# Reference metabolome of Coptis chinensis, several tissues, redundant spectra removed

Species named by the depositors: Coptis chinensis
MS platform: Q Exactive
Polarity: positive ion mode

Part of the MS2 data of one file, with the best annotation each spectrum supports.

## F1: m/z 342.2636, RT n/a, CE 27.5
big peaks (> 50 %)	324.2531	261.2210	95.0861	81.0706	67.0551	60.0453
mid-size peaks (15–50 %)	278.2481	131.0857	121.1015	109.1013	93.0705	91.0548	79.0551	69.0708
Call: Level 3: related to the [M+H]+ ion of Protolichesterinic acid, C=C1C(=O)OC(CCCCCCCCCCCCC)C1C(=O)O, with +H3N (+17.0265 Da). That gives C19H36NO4+. Treat the relationship as a lead only.

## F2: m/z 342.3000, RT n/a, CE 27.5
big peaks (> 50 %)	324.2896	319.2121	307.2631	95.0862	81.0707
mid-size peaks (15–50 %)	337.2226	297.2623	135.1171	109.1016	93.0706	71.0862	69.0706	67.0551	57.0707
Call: Assigned ions: 324.2896 C20H38NO2+, 307.2631 C20H35O2+, 95.0862 C7H11+, 81.0707 C6H9+. The ion is C20H40NO3+.

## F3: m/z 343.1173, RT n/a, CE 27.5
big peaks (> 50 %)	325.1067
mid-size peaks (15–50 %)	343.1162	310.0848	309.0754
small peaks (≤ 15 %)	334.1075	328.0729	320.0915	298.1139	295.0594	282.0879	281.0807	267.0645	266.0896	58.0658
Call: Fragment formulas: 325.1067 C19H17O5+, 309.0754 C18H13O5+, 295.0594 C17H11O5+, 281.0807 C17H13O4+. Likely formula C19H18O6 ([M+H]+, ion C19H19O6+).

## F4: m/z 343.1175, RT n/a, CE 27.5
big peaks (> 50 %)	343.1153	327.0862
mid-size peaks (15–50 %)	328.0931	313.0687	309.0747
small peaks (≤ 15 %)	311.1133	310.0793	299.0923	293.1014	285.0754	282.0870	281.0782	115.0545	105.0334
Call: Level 3: C19H18O6 | [M+H]+ | 6,7,3',4'-Tetramethoxyisoflavone or isomer | COc1ccc(-c2coc3cc(OC)c(OC)cc3c2=O)cc1OC The isomer zapotin (COc1cccc(OC)c1-c1cc(=O)c2c(OC)c(OC)ccc2o1) fits about as well. Class: Isoflavonoids.

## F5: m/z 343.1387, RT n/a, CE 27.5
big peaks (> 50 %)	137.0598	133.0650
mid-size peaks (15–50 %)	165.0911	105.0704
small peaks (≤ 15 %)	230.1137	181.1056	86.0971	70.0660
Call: The ion is C16H23O8+.

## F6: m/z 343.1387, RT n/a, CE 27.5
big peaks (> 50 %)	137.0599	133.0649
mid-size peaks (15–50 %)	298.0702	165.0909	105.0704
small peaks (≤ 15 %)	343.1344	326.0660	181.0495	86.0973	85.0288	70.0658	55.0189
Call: The ion is C16H23O8+.

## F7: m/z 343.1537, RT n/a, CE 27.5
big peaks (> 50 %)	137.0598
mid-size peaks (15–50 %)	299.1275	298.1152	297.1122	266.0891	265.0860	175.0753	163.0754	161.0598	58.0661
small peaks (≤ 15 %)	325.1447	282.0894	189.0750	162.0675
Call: Fragment formulas: 297.1122 C18H17O4+, 137.0598 C8H9O2+. The ion is C20H23O5+.

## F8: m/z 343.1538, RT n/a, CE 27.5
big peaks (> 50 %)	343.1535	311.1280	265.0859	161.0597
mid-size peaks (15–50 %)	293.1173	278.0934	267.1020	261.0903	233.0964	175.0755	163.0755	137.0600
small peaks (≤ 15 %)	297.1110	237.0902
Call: The ion is C20H23O5+.

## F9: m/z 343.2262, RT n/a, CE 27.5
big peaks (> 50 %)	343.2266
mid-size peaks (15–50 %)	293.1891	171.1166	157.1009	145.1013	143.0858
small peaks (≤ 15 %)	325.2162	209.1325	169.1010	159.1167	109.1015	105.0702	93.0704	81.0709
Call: Main product ions: 293.1891 C21H25O+, 157.1009 C12H13+, 143.0858 C11H11+. The ion is C22H31O3+.

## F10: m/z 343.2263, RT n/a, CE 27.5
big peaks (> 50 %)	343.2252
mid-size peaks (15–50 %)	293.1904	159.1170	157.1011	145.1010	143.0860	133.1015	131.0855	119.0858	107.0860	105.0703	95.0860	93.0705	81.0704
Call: The ion is C22H31O3+.

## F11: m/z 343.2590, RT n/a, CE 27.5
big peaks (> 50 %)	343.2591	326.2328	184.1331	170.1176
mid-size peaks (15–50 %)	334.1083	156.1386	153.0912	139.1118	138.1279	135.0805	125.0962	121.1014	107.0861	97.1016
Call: Likely formula C18H34N2O4 ([M+H]+, ion C18H35N2O4+).

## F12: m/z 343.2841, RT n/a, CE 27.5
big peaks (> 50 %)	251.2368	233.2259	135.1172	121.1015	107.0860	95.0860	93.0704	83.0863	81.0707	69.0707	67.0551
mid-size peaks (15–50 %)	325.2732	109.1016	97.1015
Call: Lipid MG 17:1 (C20H38O4, [M+H]+); chains and positions are not fixed.

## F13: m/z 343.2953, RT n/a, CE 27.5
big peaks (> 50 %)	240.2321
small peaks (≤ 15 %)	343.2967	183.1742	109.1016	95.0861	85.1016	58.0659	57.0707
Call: Neutral formula C19H38N2O3 ([M+H]+); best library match Lauramidopropyl betaine, SMILES CCCCCCCCCCCC(=O)NCCC[N+](C)(C)CC(=O)[O-]. Branching and double-bond position are not determined by this spectrum. Compound class: Organic acids and derivatives > Carboxylic acids and derivatives.

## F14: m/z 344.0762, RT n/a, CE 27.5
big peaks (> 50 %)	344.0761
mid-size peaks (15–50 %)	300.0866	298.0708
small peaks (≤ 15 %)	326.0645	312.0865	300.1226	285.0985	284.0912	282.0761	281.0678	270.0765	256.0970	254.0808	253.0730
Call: Fragment formulas: 300.0866 C16H14NO5+, 298.0708 C16H12NO5+. Likely formula C17H13NO7 ([M+H]+, ion C17H14NO7+).

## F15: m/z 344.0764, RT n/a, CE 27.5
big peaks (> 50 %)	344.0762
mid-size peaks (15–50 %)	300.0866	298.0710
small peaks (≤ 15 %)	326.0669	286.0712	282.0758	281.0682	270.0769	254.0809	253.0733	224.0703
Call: Likely formula C17H13NO7 ([M+H]+, ion C17H14NO7+).

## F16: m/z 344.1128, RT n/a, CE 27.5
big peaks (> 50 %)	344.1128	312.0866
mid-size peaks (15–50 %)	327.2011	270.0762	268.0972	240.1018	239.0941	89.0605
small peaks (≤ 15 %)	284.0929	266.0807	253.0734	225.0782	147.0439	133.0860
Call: Ion formula probably C18H18NO6+.

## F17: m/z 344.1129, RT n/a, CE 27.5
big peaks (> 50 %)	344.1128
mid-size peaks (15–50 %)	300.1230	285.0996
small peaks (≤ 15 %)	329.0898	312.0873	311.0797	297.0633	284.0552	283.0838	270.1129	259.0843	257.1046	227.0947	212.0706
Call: Likely formula C18H17NO6 ([M+H]+, ion C18H18NO6+).

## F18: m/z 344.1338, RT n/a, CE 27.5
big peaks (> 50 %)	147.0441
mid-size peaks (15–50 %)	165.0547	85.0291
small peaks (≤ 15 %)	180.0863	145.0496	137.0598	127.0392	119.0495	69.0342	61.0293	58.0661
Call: The ion is C15H22NO8+. Likely class: Organooxygen compounds.

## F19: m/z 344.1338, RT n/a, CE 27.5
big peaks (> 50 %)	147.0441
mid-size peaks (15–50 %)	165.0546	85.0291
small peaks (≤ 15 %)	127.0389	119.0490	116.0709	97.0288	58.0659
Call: Likely formula C15H18O8 ([M+NH4]+, ion C15H22NO8+). Likely class: Organooxygen compounds.
Candidates for C15H18O8 [M+NH4]+, with the chance of each: O=C(O)C=Cc1ccc(OC2OC(CO)C(O)C(O)C2O)cc1, p=0.30; Coumaroyl Hexoside, O=C(C=Cc1ccc(O)cc1)OC1OC(CO)C(O)C(O)C1O, p=0.08; O=C(O)C=Cc1ccccc1OC1OC(CO)C(O)C(O)C1O, p=0.05; other, p=0.57

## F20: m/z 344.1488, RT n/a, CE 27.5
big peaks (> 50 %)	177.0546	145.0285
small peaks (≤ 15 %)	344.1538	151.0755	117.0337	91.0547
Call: Peaks explained: 177.0546 C10H9O3+, 151.0755 C9H11O2+, 145.0285 C9H5O2+, 117.0337 C8H5O+. [M+H]+ of n-feruloyl-3-methoxytyramine (C19H21NO5); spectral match. COc1cc(C=CC(O)=NCCc2ccc(O)c(OC)c2)ccc1O. Compound class: Phenylpropanoids and polyketides / Cinnamic acids and derivatives.
